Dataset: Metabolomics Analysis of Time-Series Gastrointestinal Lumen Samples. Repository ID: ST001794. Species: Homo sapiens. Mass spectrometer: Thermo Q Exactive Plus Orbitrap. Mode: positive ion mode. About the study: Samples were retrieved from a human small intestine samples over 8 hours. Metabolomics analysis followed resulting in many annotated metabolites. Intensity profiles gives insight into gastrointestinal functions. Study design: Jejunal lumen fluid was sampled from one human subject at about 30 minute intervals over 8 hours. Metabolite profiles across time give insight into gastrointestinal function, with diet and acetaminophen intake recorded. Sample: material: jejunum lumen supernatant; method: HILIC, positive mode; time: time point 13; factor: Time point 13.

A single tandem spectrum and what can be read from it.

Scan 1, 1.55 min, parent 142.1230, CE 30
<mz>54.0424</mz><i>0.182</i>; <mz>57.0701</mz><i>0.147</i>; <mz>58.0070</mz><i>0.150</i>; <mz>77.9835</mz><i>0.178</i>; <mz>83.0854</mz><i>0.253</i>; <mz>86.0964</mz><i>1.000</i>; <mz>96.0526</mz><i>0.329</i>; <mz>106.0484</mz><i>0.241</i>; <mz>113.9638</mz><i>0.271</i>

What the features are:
1 (142.1230): Composition C8H16NO+; not identified further.
